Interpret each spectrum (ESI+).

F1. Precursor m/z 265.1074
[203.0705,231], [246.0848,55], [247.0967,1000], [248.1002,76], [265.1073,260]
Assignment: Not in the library, but it fragments like Dihydrocitrinone (Cc1c(O)c(C(=O)O)c(O)c2c1C(C)C(C)OC2=O) offset by -1.9793 = +CH2 -O. (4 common, 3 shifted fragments) That gives C14H16O5 ([M+H]+). The link is tentative. Eluted at 3.1 min.
Peak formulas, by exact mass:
m/z 265.1073 C14H17O5+ precursor
m/z 247.0967 C14H15O4+ loss of H2O
m/z 203.0705 C12H11O3+ loss of C2H6O2

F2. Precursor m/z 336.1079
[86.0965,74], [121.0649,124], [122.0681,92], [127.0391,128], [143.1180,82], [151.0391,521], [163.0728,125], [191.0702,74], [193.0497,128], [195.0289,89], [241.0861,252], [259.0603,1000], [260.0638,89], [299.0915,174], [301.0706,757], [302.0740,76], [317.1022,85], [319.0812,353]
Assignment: The ion is C16H18NO7+. Eluted at 3.3 min.
Peak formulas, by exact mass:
m/z 319.0812 C16H15O7+ loss of NH3
m/z 301.0706 C16H13O6+ loss of H2O + NH3
m/z 259.0603 C14H11O5+ loss of C2H7NO2
m/z 241.0861 C15H13O3+ loss of CH5NO4
m/z 195.0289 C9H7O5+ loss of C7H11NO2
m/z 193.0497 C10H9O4+ loss of C6H9NO3
m/z 191.0702 C11H11O3+ loss of C5H7NO4
m/z 151.0391 C8H7O3+ loss of C8H11NO4
m/z 127.0391 C6H7O3+
m/z 121.0649 C8H9O+

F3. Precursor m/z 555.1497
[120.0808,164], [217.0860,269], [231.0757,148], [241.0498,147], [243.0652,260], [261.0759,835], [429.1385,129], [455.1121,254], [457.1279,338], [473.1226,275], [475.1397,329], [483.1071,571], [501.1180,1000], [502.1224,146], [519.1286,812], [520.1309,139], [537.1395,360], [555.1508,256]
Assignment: Formula C22H19FN10O7 ([M+H]+), rings plus double bonds: 18. No structure assigned. Eluted at 3.5 min.
Peak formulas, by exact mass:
m/z 555.1508 C22H20FN10O7+ precursor
m/z 537.1395 C22H18FN10O6+ loss of H2O
m/z 519.1286 C22H16FN10O5+ loss of 2 H2O
m/z 501.1180 C22H14FN10O4+ loss of 3 H2O
m/z 475.1397 C21H16FN10O3+ loss of CH4O4
m/z 243.0652 C14H11O4+
m/z 241.0498 C14H9O4+
m/z 217.0860 C13H13O3+
m/z 120.0808 C8H10N+

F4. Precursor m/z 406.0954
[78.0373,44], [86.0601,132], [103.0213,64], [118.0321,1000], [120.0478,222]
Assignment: Best ion formula, uncertain: C19H20NO7S+. Eluted at 3.6 min.
Peak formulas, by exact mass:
m/z 120.0478 C4H10NOS+
m/z 118.0321 C4H8NOS+
m/z 103.0213 C4H7OS+
m/z 86.0601 C4H8NO+
m/z 78.0373 C2H8NS+

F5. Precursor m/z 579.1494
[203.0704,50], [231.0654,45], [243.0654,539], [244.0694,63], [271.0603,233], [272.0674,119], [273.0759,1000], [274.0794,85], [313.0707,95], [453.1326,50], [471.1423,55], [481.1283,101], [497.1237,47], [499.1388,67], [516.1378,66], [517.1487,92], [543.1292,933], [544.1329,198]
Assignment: C30H27O12+; most likely C30H26O12 as [M+H]+. No structure assigned. Eluted at 3.8 min.
Peak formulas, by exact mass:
m/z 543.1292 C30H23O10+ loss of 2 H2O
m/z 517.1487 C29H25O9+ loss of CH2O3
m/z 499.1388 C29H23O8+ loss of CH4O4
m/z 497.1237 C29H21O8+ loss of CH6O4
m/z 481.1283 C29H21O7+ loss of CH6O5
m/z 453.1326 C28H21O6+ loss of C2H6O6
m/z 313.0707 C17H13O6+
m/z 273.0759 C15H13O5+
m/z 272.0674 C15H12O5+•
m/z 271.0603 C15H11O5+
m/z 243.0654 C14H11O4+
m/z 231.0654 C13H11O4+
m/z 203.0704 C12H11O3+
Possible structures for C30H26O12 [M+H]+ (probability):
COc1cc(O)c(C(=O)O)c(-c2c(C)cc(O)c(O)c2-c2c(O)c(O)cc(C)c2-c2cc(OC)cc(O)c2C(=O)O)c1, p=13%
not listed, p=87%

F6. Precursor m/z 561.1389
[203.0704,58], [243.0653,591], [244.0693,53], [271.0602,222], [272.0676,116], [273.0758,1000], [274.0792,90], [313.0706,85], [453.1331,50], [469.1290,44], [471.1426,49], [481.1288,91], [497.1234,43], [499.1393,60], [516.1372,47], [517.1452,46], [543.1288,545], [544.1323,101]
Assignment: The ion is C30H25O11+. Eluted at 3.8 min.
Peak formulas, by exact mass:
m/z 543.1288 C30H23O10+ loss of H2O
m/z 499.1393 C29H23O8+ loss of CH2O3
m/z 497.1234 C29H21O8+ loss of CH2O2 + H2O
m/z 481.1288 C29H21O7+ loss of CH4O4
m/z 471.1426 C28H23O7+ loss of C2H2O4
m/z 469.1290 C28H21O7+ loss of C2H4O4
m/z 453.1331 C28H21O6+ loss of C2H4O5
m/z 313.0706 C17H13O6+
m/z 273.0758 C15H13O5+
m/z 272.0676 C15H12O5+•
m/z 271.0602 C15H11O5+
m/z 243.0653 C14H11O4+
m/z 203.0704 C12H11O3+

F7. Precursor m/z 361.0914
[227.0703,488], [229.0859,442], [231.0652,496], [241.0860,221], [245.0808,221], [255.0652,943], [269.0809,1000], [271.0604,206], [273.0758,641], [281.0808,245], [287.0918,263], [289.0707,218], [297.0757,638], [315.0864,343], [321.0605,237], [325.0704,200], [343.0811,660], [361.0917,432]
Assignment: The ion is C18H17O8+. Eluted at 3.9 min.
Peak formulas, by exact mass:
m/z 361.0917 C18H17O8+ precursor
m/z 343.0811 C18H15O7+ loss of H2O
m/z 325.0704 C18H13O6+ loss of 2 H2O
m/z 321.0605 C15H13O8+ loss of C3H4
m/z 315.0864 C17H15O6+ loss of CH2O2
m/z 297.0757 C17H13O5+ loss of CH2O2 + H2O
m/z 289.0707 C15H13O6+ loss of C3H4O2
m/z 287.0918 C16H15O5+ loss of C2H2O3
m/z 281.0808 C17H13O4+ loss of CH4O4
m/z 273.0758 C15H13O5+ loss of C3H4O3
m/z 271.0604 C15H11O5+ loss of C3H6O3
m/z 269.0809 C16H13O4+ loss of C2H4O4
m/z 255.0652 C15H11O4+ loss of C3H6O4
m/z 245.0808 C14H13O4+ loss of C4H4O4
m/z 241.0860 C15H13O3+ loss of C3H4O5
m/z 231.0652 C13H11O4+ loss of C5H6O4
m/z 229.0859 C14H13O3+ loss of C4H4O5
m/z 227.0703 C14H11O3+ loss of C4H6O5

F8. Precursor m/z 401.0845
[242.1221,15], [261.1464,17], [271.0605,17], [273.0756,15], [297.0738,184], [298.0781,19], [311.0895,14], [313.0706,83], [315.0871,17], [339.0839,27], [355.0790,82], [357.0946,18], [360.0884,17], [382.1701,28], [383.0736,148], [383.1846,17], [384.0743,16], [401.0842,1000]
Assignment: C18H18NaO9+; most likely C18H18O9 as [M+Na]+. No structure assigned. Eluted at 3.9 min.
Peak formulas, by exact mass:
m/z 401.0842 C18H18NaO9+ precursor
m/z 383.0736 C18H16NaO8+ loss of H2O
m/z 357.0946 C17H18NaO7+ loss of CO2
m/z 355.0790 C17H16NaO7+ loss of CH2O2
m/z 339.0839 C17H16NaO6+ loss of CH2O3
m/z 315.0871 C17H15O6+ loss of CH3NaO3
m/z 313.0706 C17H13O6+ loss of CH5NaO3
m/z 311.0895 C16H16NaO5+ loss of C2H2O4
m/z 297.0738 C15H14NaO5+ loss of C3H4O4
m/z 273.0756 C15H13O5+ loss of C3H5NaO4
m/z 271.0605 C15H11O5+ loss of C3H7NaO4

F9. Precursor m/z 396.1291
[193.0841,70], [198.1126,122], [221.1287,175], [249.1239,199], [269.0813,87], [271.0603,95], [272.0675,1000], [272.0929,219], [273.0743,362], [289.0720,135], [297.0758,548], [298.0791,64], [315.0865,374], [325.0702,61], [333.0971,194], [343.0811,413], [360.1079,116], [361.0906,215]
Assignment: The ion is C18H22NO9+. Eluted at 3.9 min.
Peak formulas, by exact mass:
m/z 360.1079 C18H18NO7+ loss of 2 H2O
m/z 343.0811 C18H15O7+ loss of 2 H2O + NH3
m/z 333.0971 C17H17O7+ loss of CH5NO2
m/z 325.0702 C18H13O6+ loss of H9NO3
m/z 315.0865 C17H15O6+ loss of CH7NO3
m/z 297.0758 C17H13O5+ loss of CH9NO4
m/z 272.0929 C15H14NO4+ loss of C3H8O5
m/z 272.0675 C15H12O5+•
m/z 271.0603 C15H11O5+ loss of C3H11NO4
m/z 269.0813 C16H13O4+ loss of C2H9NO5
m/z 198.1126 C10H16NO3+ loss of C8H6O6

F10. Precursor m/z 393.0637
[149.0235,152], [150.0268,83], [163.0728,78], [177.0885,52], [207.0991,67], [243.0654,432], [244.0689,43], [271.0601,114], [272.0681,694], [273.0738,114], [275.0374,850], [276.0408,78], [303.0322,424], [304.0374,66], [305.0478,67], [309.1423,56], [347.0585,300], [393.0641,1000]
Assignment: C18H17O8S+; most likely C18H16O8S as [M+H]+. No structure assigned. Eluted at 4.0 min.
Peak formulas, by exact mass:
m/z 393.0641 C18H17O8S+ precursor
m/z 347.0585 C17H15O6S+ loss of CH2O2
m/z 305.0478 C15H13O5S+ loss of C3H4O3
m/z 303.0322 C15H11O5S+ loss of C3H6O3
m/z 275.0374 C14H11O4S+ loss of C4H6O4
m/z 272.0681 C15H12O5+•
m/z 271.0601 C15H11O5+ loss of C3H6O3S
m/z 243.0654 C14H11O4+ loss of C4H6O4S
m/z 149.0235 C8H5O3+

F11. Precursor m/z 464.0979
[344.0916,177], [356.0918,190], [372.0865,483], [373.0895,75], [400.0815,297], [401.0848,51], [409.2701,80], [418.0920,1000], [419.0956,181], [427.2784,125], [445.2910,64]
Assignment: C24H18NO9+; most likely C24H17NO9 as [M+H]+. No structure assigned. Eluted at 4.0 min.
Peak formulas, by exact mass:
m/z 418.0920 C23H16NO7+ loss of CH2O2
m/z 400.0815 C23H14NO6+ loss of CH2O2 + H2O
m/z 372.0865 C22H14NO5+ loss of C2H4O4
m/z 356.0918 C22H14NO4+ loss of C2H4O5
m/z 344.0916 C21H14NO4+ loss of C3H4O5

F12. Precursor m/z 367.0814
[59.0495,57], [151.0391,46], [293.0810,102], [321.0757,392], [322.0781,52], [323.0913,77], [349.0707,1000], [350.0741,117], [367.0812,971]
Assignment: The ion is C20H15O7+. Eluted at 4.1 min.
Peak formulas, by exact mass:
m/z 367.0812 C20H15O7+ precursor
m/z 349.0707 C20H13O6+ loss of H2O
m/z 323.0913 C19H15O5+ loss of CO2
m/z 321.0757 C19H13O5+ loss of CH2O2
m/z 293.0810 C18H13O4+ loss of C2H2O3
m/z 151.0391 C8H7O3+

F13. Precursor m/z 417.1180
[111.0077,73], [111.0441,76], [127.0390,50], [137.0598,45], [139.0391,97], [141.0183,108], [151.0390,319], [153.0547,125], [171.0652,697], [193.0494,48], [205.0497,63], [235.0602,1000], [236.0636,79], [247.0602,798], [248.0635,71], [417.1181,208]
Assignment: C21H21O9+; most likely C21H20O9 as [M+H]+. No structure assigned. Eluted at 4.1 min.
Peak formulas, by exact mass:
m/z 417.1181 C21H21O9+ precursor
m/z 247.0602 C13H11O5+ loss of C8H10O4
m/z 235.0602 C12H11O5+ loss of C9H10O4
m/z 205.0497 C11H9O4+
m/z 193.0494 C10H9O4+
m/z 171.0652 C8H11O4+
m/z 153.0547 C8H9O3+
m/z 151.0390 C8H7O3+
m/z 141.0183 C6H5O4+
m/z 139.0391 C7H7O3+
m/z 137.0598 C8H9O2+
m/z 127.0390 C6H7O3+
m/z 111.0441 C6H7O2+
m/z 111.0077 C5H3O3+

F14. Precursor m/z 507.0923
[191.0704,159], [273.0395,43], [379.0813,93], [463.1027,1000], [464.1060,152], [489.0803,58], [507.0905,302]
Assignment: Best ion formula, uncertain: C26H19O11+. Eluted at 4.2 min.
Peak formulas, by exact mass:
m/z 507.0905 C26H19O11+ precursor
m/z 489.0803 C26H17O10+ loss of H2O
m/z 463.1027 C25H19O9+ loss of CO2
m/z 379.0813 C21H15O7+ loss of C5H4O4
m/z 273.0395 C14H9O6+
m/z 191.0704 C11H11O3+

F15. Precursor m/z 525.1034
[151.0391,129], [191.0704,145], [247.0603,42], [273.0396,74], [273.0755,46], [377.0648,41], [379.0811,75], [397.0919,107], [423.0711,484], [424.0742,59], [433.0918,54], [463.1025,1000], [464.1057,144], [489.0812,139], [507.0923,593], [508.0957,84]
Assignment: Best ion formula, uncertain: C26H21O12+. Eluted at 4.2 min.
Peak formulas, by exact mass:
m/z 507.0923 C26H19O11+ loss of H2O
m/z 489.0812 C26H17O10+ loss of 2 H2O
m/z 463.1025 C25H19O9+ loss of CH2O3
m/z 433.0918 C24H17O8+ loss of C2H4O4
m/z 423.0711 C22H15O9+ loss of C4H6O3
m/z 397.0919 C21H17O8+ loss of C5H4O4
m/z 379.0811 C21H15O7+ loss of C5H6O5
m/z 377.0648 C21H13O7+ loss of C5H8O5
m/z 273.0755 C15H13O5+
m/z 273.0396 C14H9O6+
m/z 247.0603 C13H11O5+
m/z 191.0704 C11H11O3+
m/z 151.0391 C8H7O3+

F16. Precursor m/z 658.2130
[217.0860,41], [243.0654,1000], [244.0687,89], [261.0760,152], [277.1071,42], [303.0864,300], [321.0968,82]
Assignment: The ion is C32H36NO14+. Another ion of the same compound would help confirm this. Eluted at 4.2 min.
Peak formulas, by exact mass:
m/z 321.0968 C16H17O7+
m/z 303.0864 C16H15O6+
m/z 277.1071 C15H17O5+
m/z 261.0760 C14H13O5+
m/z 243.0654 C14H11O4+
m/z 217.0860 C13H13O3+

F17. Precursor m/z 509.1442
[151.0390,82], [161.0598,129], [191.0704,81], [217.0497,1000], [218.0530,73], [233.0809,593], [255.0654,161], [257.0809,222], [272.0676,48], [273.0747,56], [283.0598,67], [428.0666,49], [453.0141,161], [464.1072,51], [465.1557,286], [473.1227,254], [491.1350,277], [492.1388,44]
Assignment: Best ion formula, uncertain: C27H25O10+. Eluted at 4.4 min.
Peak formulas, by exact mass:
m/z 491.1350 C27H23O9+ loss of H2O
m/z 473.1227 C27H21O8+ loss of 2 H2O
m/z 465.1557 C26H25O8+ loss of CO2
m/z 283.0598 C16H11O5+
m/z 257.0809 C15H13O4+
m/z 255.0654 C15H11O4+
m/z 233.0809 C13H13O4+
m/z 217.0497 C12H9O4+
m/z 191.0704 C11H11O3+
m/z 161.0598 C10H9O2+
m/z 151.0390 C8H7O3+

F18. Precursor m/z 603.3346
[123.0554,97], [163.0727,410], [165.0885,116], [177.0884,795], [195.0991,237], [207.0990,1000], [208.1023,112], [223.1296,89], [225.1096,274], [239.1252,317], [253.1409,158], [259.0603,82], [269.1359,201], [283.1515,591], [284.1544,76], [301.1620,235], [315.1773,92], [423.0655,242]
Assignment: Best formula C26H46N6O10 as [M+H]+; not identified further. Eluted at 4.5 min.
Peak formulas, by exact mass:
m/z 301.1620 C11H21N6O4+
m/z 283.1515 C11H19N6O3+
m/z 269.1359 C10H17N6O3+
m/z 259.0603 C14H11O5+
m/z 253.1409 C10H17N6O2+
m/z 239.1252 C9H15N6O2+
m/z 225.1096 C8H13N6O2+
m/z 207.0990 C8H11N6O+
m/z 195.0991 C7H11N6O+
m/z 177.0884 C7H9N6+
m/z 165.0885 C6H9N6+
m/z 163.0727 C6H7N6+
m/z 123.0554 C6H7N2O+

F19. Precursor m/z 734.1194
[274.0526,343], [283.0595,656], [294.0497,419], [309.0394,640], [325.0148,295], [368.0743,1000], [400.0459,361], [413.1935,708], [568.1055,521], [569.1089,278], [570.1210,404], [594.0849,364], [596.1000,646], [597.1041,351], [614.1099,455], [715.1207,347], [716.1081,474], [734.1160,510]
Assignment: C21H26F2N7O20+ fits the precursor and fragments; [M+H]+ of C21H25F2N7O20. Structure not assigned. Eluted at 4.5 min.
Peak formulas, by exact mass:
m/z 734.1160 C21H26F2N7O20+ precursor
m/z 716.1081 C21H24F2N7O19+ loss of H2O
m/z 715.1207 C21H26FN7O20+•

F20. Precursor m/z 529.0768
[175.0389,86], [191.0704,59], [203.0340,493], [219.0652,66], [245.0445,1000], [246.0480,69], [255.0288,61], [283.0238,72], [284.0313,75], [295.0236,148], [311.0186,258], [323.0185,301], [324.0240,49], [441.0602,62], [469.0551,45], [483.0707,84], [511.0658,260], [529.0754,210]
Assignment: The ion is C28H17O11+. Eluted at 4.5 min.
Peak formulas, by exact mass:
m/z 529.0754 C28H17O11+ precursor
m/z 511.0658 C28H15O10+ loss of H2O
m/z 483.0707 C27H15O9+ loss of CH2O2
m/z 441.0602 C25H13O8+ loss of C3H4O3
m/z 245.0445 C13H9O5+
m/z 203.0340 C11H7O4+
m/z 175.0389 C10H7O3+

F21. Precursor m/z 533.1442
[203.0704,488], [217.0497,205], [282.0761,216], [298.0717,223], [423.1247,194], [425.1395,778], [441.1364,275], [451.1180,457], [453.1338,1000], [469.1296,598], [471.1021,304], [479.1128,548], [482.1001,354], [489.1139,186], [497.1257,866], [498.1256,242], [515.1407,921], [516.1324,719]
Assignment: C29H25O10+; most likely C29H24O10 as [M+H]+. No structure assigned. Eluted at 4.6 min.
Peak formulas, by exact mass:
m/z 482.1001 C28H18O8+•
m/z 479.1128 C29H19O7+ loss of 3 H2O
m/z 469.1296 C28H21O7+ loss of CH2O2 + H2O
m/z 453.1338 C28H21O6+ loss of CH4O4
m/z 451.1180 C28H19O6+ loss of CH6O4
m/z 425.1395 C27H21O5+ loss of C2H4O5
m/z 217.0497 C12H9O4+
m/z 203.0704 C12H11O3+

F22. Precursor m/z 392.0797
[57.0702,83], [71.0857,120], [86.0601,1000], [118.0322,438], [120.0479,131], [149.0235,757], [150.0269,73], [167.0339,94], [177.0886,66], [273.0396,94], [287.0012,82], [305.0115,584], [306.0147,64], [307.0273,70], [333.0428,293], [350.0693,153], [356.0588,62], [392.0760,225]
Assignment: C18H18NO7S+; most likely C18H17NO7S as [M+H]+. No structure assigned. Eluted at 4.6 min.
Peak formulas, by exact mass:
m/z 392.0760 C18H18NO7S+ precursor
m/z 356.0588 C18H14NO5S+ loss of 2 H2O
m/z 350.0693 C16H16NO6S+ loss of C2H2O
m/z 333.0428 C16H13O6S+ loss of C2H5NO
m/z 307.0273 C14H11O6S+ loss of C4H7NO
m/z 305.0115 C14H9O6S+ loss of C4H9NO
m/z 273.0396 C14H9O6+ loss of C4H9NOS
m/z 167.0339 C8H7O4+
m/z 149.0235 C8H5O3+
m/z 120.0479 C4H10NOS+
m/z 118.0322 C4H8NOS+
m/z 86.0601 C4H8NO+
m/z 71.0857 C5H11+
m/z 57.0702 C4H9+

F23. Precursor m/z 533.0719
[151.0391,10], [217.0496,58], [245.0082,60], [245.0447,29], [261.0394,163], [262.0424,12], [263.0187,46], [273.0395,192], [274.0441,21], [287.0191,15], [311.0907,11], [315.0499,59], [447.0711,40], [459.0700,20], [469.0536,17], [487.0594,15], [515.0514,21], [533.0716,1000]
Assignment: C27H17O12+; most likely C27H16O12 as [M+H]+. No structure assigned. Eluted at 4.7 min.
Peak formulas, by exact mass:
m/z 533.0716 C27H17O12+ precursor
m/z 459.0700 C25H15O9+ loss of C2H2O3
m/z 447.0711 C24H15O9+ loss of C3H2O3
m/z 315.0499 C16H11O7+
m/z 273.0395 C14H9O6+
m/z 263.0187 C12H7O7+
m/z 261.0394 C13H9O6+
m/z 245.0447 C13H9O5+
m/z 217.0496 C12H9O4+
m/z 151.0391 C8H7O3+

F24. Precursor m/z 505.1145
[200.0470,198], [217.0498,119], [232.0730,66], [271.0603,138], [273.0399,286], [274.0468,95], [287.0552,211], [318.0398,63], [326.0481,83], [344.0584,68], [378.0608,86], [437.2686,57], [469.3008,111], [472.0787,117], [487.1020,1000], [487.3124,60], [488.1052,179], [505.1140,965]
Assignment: Level 4: C18H15F2N10O6+. Eluted at 4.8 min.
Peak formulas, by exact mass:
m/z 505.1140 C18H15F2N10O6+ precursor
m/z 487.1020 C18H13F2N10O5+ loss of H2O
m/z 472.0787 C17H10F2N10O5+•
m/z 378.0608 C13H9FN7O6+ loss of C5H6FN3
m/z 344.0584 C15H8F2N5O3+ loss of C3H7N5O3
m/z 318.0398 C8H6F2N7O5+ loss of C10H9N3O
m/z 232.0730 C8H11FN3O4+

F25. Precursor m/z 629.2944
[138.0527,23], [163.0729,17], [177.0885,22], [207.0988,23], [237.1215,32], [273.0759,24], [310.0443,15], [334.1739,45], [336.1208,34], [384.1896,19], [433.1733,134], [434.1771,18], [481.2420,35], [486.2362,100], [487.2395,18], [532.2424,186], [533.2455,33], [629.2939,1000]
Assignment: C33H42N4NaO7+; most likely C33H42N4O7 as [M+Na]+. No structure assigned. Class: Carboxylic acids and derivatives. Eluted at 4.9 min.
Peak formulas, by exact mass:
m/z 629.2939 C33H42N4NaO7+ precursor
m/z 532.2424 C28H35N3NaO6+ loss of C5H7NO
m/z 486.2362 C27H33N3NaO4+ loss of C6H9NO3
m/z 481.2420 C24H34N4NaO5+ loss of C9H8O2
m/z 384.1896 C19H27N3NaO4+
m/z 336.1208 C18H19NNaO4+
m/z 334.1739 C15H25N3NaO4+
m/z 310.0443 C13H9N3NaO5+
m/z 273.0759 C15H13O5+
m/z 237.1215 C10H18N2NaO3+
m/z 207.0988 C10H16NaO3+
m/z 177.0885 C9H14NaO2+
m/z 163.0729 C8H12NaO2+
m/z 138.0527 C5H9NNaO2+

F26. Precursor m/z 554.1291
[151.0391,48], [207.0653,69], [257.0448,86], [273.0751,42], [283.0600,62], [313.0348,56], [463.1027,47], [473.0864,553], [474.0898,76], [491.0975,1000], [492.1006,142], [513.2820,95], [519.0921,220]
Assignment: C27H24NO12+; most likely C27H20O12 as [M+NH4]+. No structure assigned. Eluted at 4.9 min.
Peak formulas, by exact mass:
m/z 519.0921 C27H19O11+ loss of H2O + NH3
m/z 491.0975 C26H19O10+ loss of CH5NO2
m/z 473.0864 C26H17O9+ loss of CH7NO3
m/z 463.1027 C25H19O9+ loss of C2H5NO3
m/z 313.0348 C16H9O7+
m/z 283.0600 C16H11O5+
m/z 273.0751 C15H13O5+
m/z 257.0448 C14H9O5+
m/z 207.0653 C11H11O4+
m/z 151.0391 C8H7O3+

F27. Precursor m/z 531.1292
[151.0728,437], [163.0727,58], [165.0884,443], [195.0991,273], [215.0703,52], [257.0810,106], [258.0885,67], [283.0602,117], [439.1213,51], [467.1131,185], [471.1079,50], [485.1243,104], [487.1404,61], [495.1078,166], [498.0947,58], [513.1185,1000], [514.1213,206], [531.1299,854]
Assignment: C29H23O10+; most likely C29H22O10 as [M+H]+. No structure assigned. Eluted at 5.0 min.
Peak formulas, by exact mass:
m/z 531.1299 C29H23O10+ precursor
m/z 513.1185 C29H21O9+ loss of H2O
m/z 495.1078 C29H19O8+ loss of 2 H2O
m/z 487.1404 C28H23O8+ loss of CO2
m/z 485.1243 C28H21O8+ loss of CH2O2
m/z 471.1079 C27H19O8+ loss of C2H4O2
m/z 467.1131 C28H19O7+ loss of CH2O2 + H2O
m/z 283.0602 C16H11O5+
m/z 257.0810 C15H13O4+
m/z 215.0703 C13H11O3+

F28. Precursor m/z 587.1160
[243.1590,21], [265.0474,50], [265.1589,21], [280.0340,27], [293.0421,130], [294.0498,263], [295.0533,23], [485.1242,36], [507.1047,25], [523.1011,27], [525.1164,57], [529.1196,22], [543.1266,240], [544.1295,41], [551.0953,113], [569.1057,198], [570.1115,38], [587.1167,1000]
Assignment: C29H24NaO12+; most likely C29H24O12 as [M+Na]+. No structure assigned. Eluted at 5.1 min.
Peak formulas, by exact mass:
m/z 587.1167 C29H24NaO12+ precursor
m/z 569.1057 C29H22NaO11+ loss of H2O
m/z 543.1266 C28H24NaO10+ loss of CO2
m/z 525.1164 C28H22NaO9+ loss of CH2O3
m/z 523.1011 C28H20NaO9+ loss of CH2O2 + H2O
m/z 507.1047 C28H20NaO8+ loss of CH4O4
m/z 485.1242 C28H21O8+ loss of CH3NaO4
m/z 294.0498 C15H11NaO5+•
m/z 293.0421 C15H10NaO5+
m/z 280.0340 C14H9NaO5+•
m/z 265.0474 C14H10NaO4+

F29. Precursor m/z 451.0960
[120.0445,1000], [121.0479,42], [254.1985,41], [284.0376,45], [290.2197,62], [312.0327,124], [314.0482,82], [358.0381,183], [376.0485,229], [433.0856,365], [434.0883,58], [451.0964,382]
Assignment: C23H19N2O6S+; most likely C23H18N2O6S as [M+H]+. No structure assigned. Eluted at 5.4 min.
Peak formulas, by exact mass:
m/z 451.0964 C23H19N2O6S+ precursor
m/z 433.0856 C23H17N2O5S+ loss of H2O
m/z 358.0381 C17H12NO6S+ loss of C6H7N
m/z 314.0482 C16H12NO4S+ loss of C7H7NO2
m/z 312.0327 C16H10NO4S+ loss of C7H9NO2
m/z 284.0376 C15H10NO3S+ loss of C8H9NO3
m/z 120.0445 C7H6NO+

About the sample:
Species: Alternaria
Mass spectrometer: Q Exactive
This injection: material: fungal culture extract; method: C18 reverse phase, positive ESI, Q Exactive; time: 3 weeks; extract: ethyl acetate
Project: Chemical and Genetic Fungal Diversity
MassIVE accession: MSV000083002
